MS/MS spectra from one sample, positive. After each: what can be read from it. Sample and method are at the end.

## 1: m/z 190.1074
60.0452|6 = C2H6NO+
84.0815|19 = C5H10N+
85.0655|18 = C5H9O+
102.0920|37 = C5H12NO+ (loss of C3H4O3)
144.1023|100 = C7H14NO2+ (loss of CH2O2)
148.0972|20 = C6H14NO3+ (loss of C2H2O)
162.0553|6
190.1072|9 = precursor
Interpretation: Ion formula C8H16NO4+; adduct and structure open. RT = 5.4 min

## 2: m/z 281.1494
70.0660|7 = C4H8N+
81.0342|16 = C5H5O+
86.0972|6 = C5H12N+
96.0450|9 = C5H6NO+
108.0450|4 = C6H6NO+
122.0605|5 = C7H8NO+
135.0809|7 = C9H11O+
136.0621|4
164.1075|100 = C10H14NO+
168.0659|17 = C8H10NO3+
235.1452|7 = C13H19N2O2+ (loss of CH2O2)
259.0872|6
263.1039|10
263.1397|5 = C14H19N2O3+ (loss of H2O)
264.1240|4 = C14H18NO4+ (loss of NH3)
281.1508|93 = precursor
Interpretation: Ion formula C14H21N2O4+; adduct and structure open. Class: Carboxylic acids and derivatives. RT = 5.4 min

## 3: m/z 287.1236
70.0660|13 = C4H8N+
86.0972|14 = C5H12N+
89.0427|14
97.0292|17 = C5H5O2+
109.0291|13 = C6H5O2+
127.0396|14 = C6H7O3+
154.0868|22 = C8H12NO2+
179.0820|15 = C9H11N2O2+
191.0821|26 = C10H11N2O2+ (loss of C2H8O4)
193.0504|12 = C10H9O4+ (loss of C2H10N2O2)
208.1089|12
209.0928|42 = C10H13N2O3+ (loss of C2H6O3)
227.1034|100 = C10H15N2O4+ (loss of C2H4O2)
242.0817|33
251.1033|18 = C12H15N2O4+ (loss of 2 H2O)
269.1138|57 = C12H17N2O5+ (loss of H2O)
269.1497|16
287.1258|39 = precursor
Interpretation: Ion formula C12H19N2O6+; adduct and structure open. RT = 5.4 min

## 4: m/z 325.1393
70.0660|37 = C4H8N+
72.0816|7 = C4H10N+
85.0292|9 = C4H5O2+
97.0291|11 = C5H5O2+
110.0719|6
127.0394|6 = C6H7O3+
129.0664|10 = C5H9N2O2+
136.0763|7 = C8H10NO+
137.0600|6 = C8H9O2+
163.0872|6 = C9H11N2O+
164.1074|16 = C10H14NO+
169.1341|12 = C9H17N2O+
182.0813|10 = C9H12NO3+
226.1197|17
280.1195|7 = C14H18NO5+ (loss of CH3NO)
307.1305|23 = C15H19N2O5+ (loss of H2O)
308.1152|12 = C15H18NO6+ (loss of NH3)
325.1418|100 = precursor
Interpretation: Ion formula C15H21N2O6+; adduct and structure open. RT = 5.4 min

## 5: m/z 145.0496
57.0343|5 = C3H5O+ (loss of C3H4O3)
71.0500|26 = C4H7O+ (loss of C2H2O3)
81.0342|8 = C5H5O+ (loss of CH2O2 + H2O)
85.0292|7 = C4H5O2+ (loss of C2H4O2)
99.0447|100 = C5H7O2+ (loss of CH2O2)
121.9668|7
127.0395|32 = C6H7O3+ (loss of H2O)
145.0502|23 = precursor
Interpretation: Ion formula C6H9O4+; adduct and structure open. RT = 5.4 min

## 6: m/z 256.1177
70.0659|34 = C4H8N+
97.0291|44 = C5H5O2+
110.0719|21
112.0396|19 = C5H6NO2+
142.0502|21 = C6H8NO3+
150.0553|42 = C8H8NO2+
150.0917|30 = C9H12NO+
156.0774|36
168.0660|65 = C8H10NO3+ (loss of C4H8O2)
178.0868|63 = C10H12NO2+ (loss of C2H6O3)
192.0654|22 = C10H10NO3+ (loss of C2H8O2)
196.0974|30 = C10H14NO3+ (loss of C2H4O2)
197.1289|23
220.0613|21
220.0973|54 = C12H14NO3+ (loss of 2 H2O)
238.0714|40
238.1083|68 = C12H16NO4+ (loss of H2O)
256.1190|100 = precursor
Interpretation: Ion formula C12H18NO5+; adduct and structure open. RT = 5.4 min.
Ranked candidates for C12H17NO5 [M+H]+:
- 0.38 Rubrobramide, CC(C)CC12NC(=O)C3(O)C(=O)CC(C)(OC13)O2
- 0.14 CC1=CC(=O)C2(O1)C(=O)NC(O)(CC(C)C)C2O
- 0.04 CCC(C)C12NC(=O)C3(O)C(=O)CC(C)(OC31)O2
- 0.44 none of these

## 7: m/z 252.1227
69.0343|5 = C4H5O+
70.0659|17 = C4H8N+
81.0342|5 = C5H5O+
84.0814|6 = C5H10N+
86.0972|8 = C5H12N+
96.0452|6 = C5H6NO+
110.0716|11
164.0711|6 = C9H10NO2+ (loss of C4H8O2)
183.1139|5
188.0729|5
206.0821|39 = C11H12NO3+ (loss of C2H6O)
217.0978|10
224.0928|6 = C11H14NO4+ (loss of C2H4)
234.0761|12
234.1130|40 = C13H16NO3+ (loss of H2O)
234.1598|31
235.1077|20
252.1234|100 = precursor
Interpretation: Ion formula C13H18NO4+; adduct and structure open. RT = 5.4 min

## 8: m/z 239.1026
70.0660|15 = C4H8N+
108.0449|11 = C6H6NO+
110.0720|29
136.0764|11 = C8H10NO+
140.0347|36 = C6H6NO3+ (loss of C5H9NO)
151.0870|34 = C8H11N2O+ (loss of C3H4O3)
156.0775|33
165.0749|16
165.1024|17 = C9H13N2O+ (loss of C2H2O3)
193.0694|40
193.0980|46 = C10H13N2O2+ (loss of CH2O2)
194.0824|11 = C10H12NO3+ (loss of CH3NO)
197.0925|43 = C9H13N2O3+ (loss of C2H2O)
211.1082|64 = C10H15N2O3+ (loss of CO)
221.0936|30 = C11H13N2O3+ (loss of H2O)
221.1297|15
222.0769|21 = C11H12NO4+ (loss of NH3)
239.1062|100 = precursor
Interpretation: C11H15N2O4+; most likely C11H14N2O4 as [M+H]+. No structure assigned. Class: Carboxylic acids and derivatives. RT = 5.5 min

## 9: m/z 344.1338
70.0659|33 = C4H8N+
72.0816|34 = C4H10N+
73.0292|11 = C3H5O2+
86.0972|30 = C5H12N+
128.0711|100 = C6H10NO2+
136.0761|17 = C8H10NO+
162.0767|24 = C6H12NO4+
182.0817|45 = C9H12NO3+
194.0816|37 = C10H12NO3+
212.0923|96 = C10H14NO4+
227.1398|19
245.1139|71
260.0924|27 = C14H14NO4+ (loss of CH8O4)
280.1190|29 = C14H18NO5+ (loss of CH2O2 + H2O)
296.1692|14
308.1138|78 = C15H18NO6+ (loss of 2 H2O)
326.1245|85 = C15H20NO7+ (loss of H2O)
344.1368|18 = precursor
Interpretation: C15H22NO8+; most likely C15H21NO8 as [M+H]+. No structure assigned. Class: Carboxylic acids and derivatives. RT = 5.5 min

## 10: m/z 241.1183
70.0660|6 = C4H8N+
84.0452|7 = C4H6NO+
84.0816|4 = C5H10N+
86.0972|9 = C5H12N+
110.0718|4
130.0504|4 = C5H8NO3+
131.0609|4 = C8H7N2+
156.0775|4
157.0783|4
163.0871|4 = C9H11N2O+ (loss of C2H6O3)
175.0872|10 = C10H11N2O+ (loss of CH6O3)
177.1028|29 = C10H13N2O+ (loss of CH2O2 + H2O)
181.0979|3 = C9H13N2O2+ (loss of C2H4O2)
193.0977|11 = C10H13N2O2+ (loss of CH4O2)
205.0978|37 = C11H13N2O2+ (loss of 2 H2O)
223.1084|47 = C11H15N2O3+ (loss of H2O)
224.0912|4
241.1188|100 = precursor
Interpretation: Ion formula C11H17N2O4+; adduct and structure open. RT = 5.5 min

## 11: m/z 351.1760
70.0660|8 = C4H8N+
86.0972|24 = C5H12N+
110.0718|4
154.0503|14 = C7H8NO3+
164.1076|10 = C10H14NO+
189.1238|12 = C8H17N2O3+
201.1238|6 = C9H17N2O3+
212.1289|4 = C11H18NO3+
230.1397|8 = C11H20NO4+
267.1347|100 = C13H19N2O4+ (loss of CH8O4)
268.1378|4
297.1459|19 = C14H21N2O5+ (loss of 3 H2O)
315.1565|22 = C14H23N2O6+ (loss of 2 H2O)
333.1079|5
Interpretation: C14H27N2O8+; most likely C14H26N2O8 as [M+H]+. No structure assigned. Class: Carboxylic acids and derivatives. RT = 5.5 min.
Ranked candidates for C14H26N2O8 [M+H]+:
- 0.10 CC(C)CC(NCC(=O)C(O)C(O)C(O)CO)C(=O)NCC(=O)O (in silico)
- 0.03 CC(C)CC(NC(C=O)C(O)C(O)C(O)CO)C(=O)NCC(=O)O (in silico)
- 0.87 none of these

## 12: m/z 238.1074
84.0451|10 = C4H6NO+
109.0289|19 = C6H5O2+
111.0446|11 = C6H7O2+
114.0555|10 = C5H8NO2+
123.0446|34 = C7H7O2+
125.0238|9 = C6H5O3+
126.0555|10 = C6H8NO2+
128.0348|8 = C5H6NO3+
136.0762|24 = C8H10NO+
142.0503|21 = C6H8NO3+ (loss of C6H8O)
164.0710|45 = C9H10NO2+ (loss of C3H6O2)
178.0866|8 = C10H12NO2+ (loss of C2H4O2)
182.0818|21 = C9H12NO3+ (loss of C3H4O)
192.0659|100 = C10H10NO3+ (loss of C2H6O)
194.0819|8 = C10H12NO3+ (loss of C2H4O)
210.0764|13 = C10H12NO4+ (loss of C2H4)
220.0971|13 = C12H14NO3+ (loss of H2O)
238.1081|77 = precursor
Interpretation: Ion formula C12H16NO4+; adduct and structure open. RT = 5.5 min

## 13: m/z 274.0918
70.0660|37 = C4H8N+
72.0816|12 = C4H10N+
73.0292|28 = C3H5O2+
84.0450|14 = C4H6NO+
84.0816|13 = C5H10N+
86.0972|14 = C5H12N+
97.0291|22 = C5H5O2+
110.0717|15
116.0713|25 = C5H10NO2+
124.0399|70 = C6H6NO2+
129.1028|11
130.0504|32 = C5H8NO3+
130.0867|53 = C6H12NO2+
131.0904|45
136.0764|11 = C8H10NO+
142.0504|100 = C6H8NO3+
158.1181|57 = C8H16NO2+
256.1404|32
Interpretation: C11H16NO7+; most likely C11H15NO7 as [M+H]+. No structure assigned. RT = 5.5 min

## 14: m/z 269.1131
197.0926|12 = C9H13N2O3+ (loss of C3H4O2)
211.1082|100 = C10H15N2O3+ (loss of C2H2O2)
269.1143|39 = precursor
Interpretation: Ion formula C12H17N2O5+; adduct and structure open. RT = 5.7 min

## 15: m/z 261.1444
72.0816|4 = C4H10N+
86.0971|100 = C5H12N+
126.0919|4 = C7H12NO+
144.1023|40 = C7H14NO2+
148.0609|14 = C5H10NO4+
158.1180|14 = C8H16NO2+
244.0617|6
Interpretation: C11H21N2O5+; most likely C11H20N2O5 as [M+H]+. No structure assigned. Class: Carboxylic acids and derivatives. RT = 5.7 min

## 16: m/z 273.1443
70.0659|14 = C4H8N+
72.0816|5 = C4H10N+
84.0815|8 = C5H10N+
86.0972|28 = C5H12N+
98.0971|5 = C6H12N+
112.1126|5 = C7H14N+
116.0711|36 = C5H10NO2+
130.0867|100 = C6H12NO2+
157.1341|14 = C8H17N2O+
173.0923|5 = C7H13N2O3+
173.1078|5 = C11H13N2+
177.1028|9 = C10H13N2O+ (loss of C2H8O4)
189.1025|5 = C11H13N2O+ (loss of CH8O4)
191.1186|6 = C11H15N2O+ (loss of CH6O4)
219.1135|14 = C12H15N2O2+ (loss of 3 H2O)
237.1240|14 = C12H17N2O3+ (loss of 2 H2O)
243.0896|24
255.1347|31 = C12H19N2O4+ (loss of H2O)
Interpretation: C12H21N2O5+; most likely C12H20N2O5 as [M+H]+. No structure assigned. Class: Carboxylic acids and derivatives. RT = 5.7 min

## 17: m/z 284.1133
70.0659|29 = C4H8N+
86.0607|35 = C4H8NO+
88.0764|92 = C4H10NO+
96.0451|15 = C5H6NO+
98.0607|100 = C5H8NO+
99.0811|39 = C6H11O+
112.0762|31 = C6H10NO+
126.0554|56 = C6H8NO2+
130.0866|59 = C6H12NO2+
137.0601|86 = C8H9O2+
141.0914|56 = C8H13O2+
147.0808|24 = C10H11O+
163.0757|35 = C10H11O2+
178.0867|22 = C10H12NO2+
196.0970|37 = C10H14NO3+ (loss of C3H4O3)
206.1181|92 = C12H16NO2+ (loss of CH2O4)
248.1284|21
266.1390|88
Interpretation: C13H18NO6+; most likely C13H17NO6 as [M+H]+. No structure assigned. RT = 5.7 min.
Ranked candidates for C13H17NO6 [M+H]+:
- 0.05 COc1cc(CNC(COC(C)=O)C(=O)O)ccc1O
- 0.05 O=C(O)CCC(NCCc1ccc(O)c(O)c1)C(=O)O (in silico)
- 0.90 none of these

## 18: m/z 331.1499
70.0659|15 = C4H8N+
73.0292|11 = C3H5O2+
86.0972|23 = C5H12N+
130.0866|11 = C6H12NO2+
139.0869|12 = C7H11N2O+
151.0870|27 = C8H11N2O+
157.1339|19 = C8H17N2O+
163.0869|13 = C9H11N2O+
169.0975|10 = C8H13N2O2+
181.0976|36 = C9H13N2O2+
199.1082|100 = C9H15N2O3+
223.1086|10 = C11H15N2O3+
235.1085|10 = C12H15N2O3+ (loss of C2H8O4)
253.1190|15 = C12H17N2O4+ (loss of C2H6O3)
271.1300|15 = C12H19N2O5+ (loss of C2H4O2)
287.1245|21 = C12H19N2O6+ (loss of C2H4O)
313.1405|58 = C14H21N2O6+ (loss of H2O)
331.1526|65 = precursor
Interpretation: C14H23N2O7+; most likely C14H22N2O7 as [M+H]+. No structure assigned. RT = 5.7 min

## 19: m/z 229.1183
61.0292|6 = C2H5O2+
70.0659|14 = C4H8N+
72.0816|12 = C4H10N+
84.0452|9 = C4H6NO+
112.0763|9 = C6H10NO+
118.0867|8 = C5H12NO2+
130.0867|9 = C6H12NO2+ (loss of C4H5NO2)
139.0870|13 = C7H11N2O+ (loss of C3H6O3)
147.0921|5 = C9H11N2+ (loss of CH6O4)
149.0713|11 = C8H9N2O+ (loss of C2H8O3)
151.0870|100 = C8H11N2O+ (loss of C2H6O3)
165.1028|12 = C9H13N2O+ (loss of CH2O2 + H2O)
175.0872|11 = C10H11N2O+ (loss of 3 H2O)
181.0975|7 = C9H13N2O2+ (loss of CH4O2)
183.1141|16 = C9H15N2O2+ (loss of CH2O2)
193.0976|61 = C10H13N2O2+ (loss of 2 H2O)
211.1089|31 = C10H15N2O3+ (loss of H2O)
229.1192|69 = precursor
Interpretation: Ion formula C10H17N2O4+; adduct and structure open. RT = 5.8 min

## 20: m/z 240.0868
76.0401|59 = C2H6NO2+
81.0343|16 = C5H5O+
119.0497|24 = C8H7O+
136.0762|15 = C8H10NO+
138.0554|13 = C7H8NO2+
148.0762|9 = C9H10NO+ (loss of C2H4O4)
150.0554|6 = C8H8NO2+ (loss of C3H6O3)
168.0659|7 = C8H10NO3+ (loss of C3H4O2)
176.0712|18 = C10H10NO2+ (loss of CH2O2 + H2O)
178.0869|7 = C10H12NO2+ (loss of CH2O3)
192.0659|6 = C10H10NO3+ (loss of CH4O2)
194.0826|35 = C10H12NO3+ (loss of CH2O2)
194.1174|8
204.0663|11 = C11H10NO3+ (loss of 2 H2O)
208.0610|9 = C10H10NO4+ (loss of CH4O)
222.0765|44 = C11H12NO4+ (loss of H2O)
222.1132|11
240.0871|100 = precursor
Interpretation: C11H14NO5+; most likely C11H13NO5 as [M+H]+. No structure assigned. RT = 5.8 min

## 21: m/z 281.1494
70.0660|4 = C4H8N+
120.0813|2 = C8H10N+
122.0606|18 = C7H8NO+
152.0710|2 = C8H10NO2+
164.1075|3 = C10H14NO+
178.0869|2 = C10H12NO2+
191.0823|3 = C10H11N2O2+ (loss of C4H10O2)
203.0823|2 = C11H11N2O2+ (loss of C3H10O2)
210.1133|2 = C11H16NO3+ (loss of C3H5NO)
221.0932|4 = C11H13N2O3+ (loss of C3H8O)
235.1106|5
235.1449|20 = C13H19N2O2+ (loss of CH2O2)
239.1028|2 = C11H15N2O4+ (loss of C3H6)
245.1281|2
263.1052|4
263.1399|4 = C14H19N2O3+ (loss of H2O)
264.1236|7 = C14H18NO4+ (loss of NH3)
281.1506|100 = precursor
Interpretation: Ion formula C14H21N2O4+; adduct and structure open. Class: Carboxylic acids and derivatives. RT = 5.8 min

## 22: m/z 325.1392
70.0660|5 = C4H8N+
72.0817|2 = C4H10N+
86.0973|2 = C5H12N+
97.0292|2 = C5H5O2+
110.0714|2
163.0872|21 = C9H11N2O+
182.0818|3 = C9H12NO3+
183.1137|3 = C9H15N2O2+
192.1023|3 = C11H14NO2+
194.0675|4 = C6H12NO6+
200.1038|2
222.1326|3
229.1186|2 = C10H17N2O4+ (loss of C5H4O2)
235.1084|11 = C12H15N2O3+ (loss of C3H6O3)
297.0681|3
307.0905|2
307.1305|4 = C15H19N2O5+ (loss of H2O)
325.1399|100 = precursor
Interpretation: Tentative composition C15H21N2O6+. RT = 5.8 min

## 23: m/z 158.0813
70.0659|4 = C4H8N+ (loss of C3H4O3)
84.0452|5 = C4H6NO+ (loss of C3H6O2)
98.0607|35 = C5H8NO+ (loss of C2H4O2)
106.9926|14
112.0763|37 = C6H10NO+ (loss of CH2O2)
112.1125|2
116.0712|2 = C5H10NO2+ (loss of C2H2O)
125.0030|5
130.0503|2 = C5H8NO3+ (loss of C2H4)
130.0868|2 = C6H12NO2+ (loss of CO)
140.0710|37 = C7H10NO2+ (loss of H2O)
158.0815|100 = precursor
Interpretation: C7H12NO3+; most likely C7H11NO3 as [M+H]+. No structure assigned. RT = 5.8 min

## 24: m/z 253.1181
70.0659|7 = C4H8N+
87.0448|4 = C4H7O2+
88.0765|4 = C4H10NO+
100.0763|4 = C5H10NO+
120.0813|20 = C8H10N+
126.0918|7 = C7H12NO+
140.1074|15 = C8H14NO+
156.0773|5
167.0707|16 = C9H11O3+ (loss of C3H6N2O)
175.0872|8 = C10H11N2O+ (loss of C2H6O3)
189.1029|3 = C11H13N2O+ (loss of CH2O2 + H2O)
208.0970|11 = C11H14NO3+ (loss of CH3NO)
217.0977|6 = C12H13N2O2+ (loss of 2 H2O)
218.1184|8
235.0721|6
235.1086|22 = C12H15N2O3+ (loss of H2O)
236.1288|8
253.1189|100 = precursor
Interpretation: Ion formula C12H17N2O4+; adduct and structure open. May be an in-source fragment. RT = 5.8 min

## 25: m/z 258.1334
70.0659|10 = C4H8N+
84.0452|10 = C4H6NO+
86.0972|10 = C5H12N+
88.0401|9 = C3H6NO2+
97.0290|5 = C5H5O2+
98.0607|8 = C5H8NO+
111.0446|7 = C6H7O2+
136.0762|16 = C8H10NO+
143.0582|100
144.0660|5 = C6H10NO3+
161.0601|18 = C10H9O2+ (loss of C2H11NO3)
194.0818|5 = C10H12NO3+ (loss of C2H8O2)
196.0974|5 = C10H14NO3+ (loss of C2H6O2)
209.0923|5
212.1289|50 = C11H18NO3+ (loss of CH2O2)
226.1194|7
230.1391|8 = C11H20NO4+ (loss of CO)
258.1348|48 = precursor
Interpretation: Ion formula C12H20NO5+; adduct and structure open. Class: Carboxylic acids and derivatives. RT = 5.8 min

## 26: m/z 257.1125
70.0660|34 = C4H8N+
72.0816|17 = C4H10N+
84.0452|11 = C4H6NO+
86.0972|14 = C5H12N+
100.0764|94 = C5H10NO+
130.0867|82 = C6H12NO2+
140.0710|22 = C7H10NO2+
143.0581|40
167.0822|12 = C8H11N2O2+ (loss of C3H6O3)
179.0824|12 = C9H11N2O2+ (loss of C2H6O3)
193.0983|17 = C10H13N2O2+ (loss of CH2O2 + H2O)
209.0931|13 = C10H13N2O3+ (loss of CH4O2)
211.1084|44 = C10H15N2O3+ (loss of CH2O2)
212.1287|21
221.0934|14 = C11H13N2O3+ (loss of 2 H2O)
221.1292|39
239.1030|100 = C11H15N2O4+ (loss of H2O)
239.1390|40
Interpretation: Ion formula C11H17N2O5+; adduct and structure open. Class: Carboxylic acids and derivatives. May be an in-source fragment. RT = 5.8 min

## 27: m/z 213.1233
61.0293|2 = C2H5O2+
70.0659|2 = C4H8N+
72.0815|9 = C4H10N+
86.0971|15 = C5H12N+
123.0921|7 = C7H11N2+ (loss of C3H6O3)
135.0920|17 = C8H11N2+ (loss of C2H6O3)
149.1078|7 = C9H13N2+ (loss of CH2O2 + H2O)
151.0869|3 = C8H11N2O+ (loss of C2H6O2)
165.1026|6 = C9H13N2O+ (loss of CH4O2)
177.1027|40 = C10H13N2O+ (loss of 2 H2O)
185.1655|2
195.1132|34 = C10H15N2O2+ (loss of H2O)
213.1236|100 = precursor
Interpretation: Ion formula C10H17N2O3+; adduct and structure open. Class: Diazines. RT = 5.9 min

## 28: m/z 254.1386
70.0659|13 = C4H8N+
88.0764|20 = C4H10NO+
96.0451|14 = C5H6NO+
100.0763|13 = C5H10NO+
110.0718|10
123.0446|13 = C7H7O2+
123.0921|19
126.0919|22 = C7H12NO+
132.0658|9 = C5H10NO3+
140.1074|52 = C8H14NO+
162.0916|11 = C10H12NO+ (loss of C3H8O3)
166.0867|8 = C9H12NO2+ (loss of C4H8O2)
167.0708|53 = C9H11O3+ (loss of C4H9NO)
208.0975|43 = C11H14NO3+ (loss of C2H6O)
218.1182|26 = C13H16NO2+ (loss of 2 H2O)
236.0924|13
236.1290|28 = C13H18NO3+ (loss of H2O)
254.1397|100 = precursor
Interpretation: Ion formula C13H20NO4+; adduct and structure open. RT = 5.9 min

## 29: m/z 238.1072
120.0813|7 = C8H10N+
121.0848|8
146.0969|23 = C10H12N+ (loss of C2H4O4)
192.1028|100 = C11H14NO2+ (loss of CH2O2)
238.1087|16 = precursor
Interpretation: Ion formula C12H16NO4+; adduct and structure open. Class: Carboxylic acids and derivatives. RT = 5.9 min

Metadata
Source given for the study: cereal vinegar sediment (food)
MS platform: Q Exactive HF-X
Preparation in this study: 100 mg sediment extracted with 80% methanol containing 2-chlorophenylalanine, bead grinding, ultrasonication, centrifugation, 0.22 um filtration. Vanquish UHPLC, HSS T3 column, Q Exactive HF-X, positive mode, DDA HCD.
Material: cereal vinegar sediment
Method: positive mode, HSS T3, Q Exactive HF-X
Extract: 80% methanol
Study: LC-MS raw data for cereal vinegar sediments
Keywords: cereal vinegar sediment, LC-MS
MassIVE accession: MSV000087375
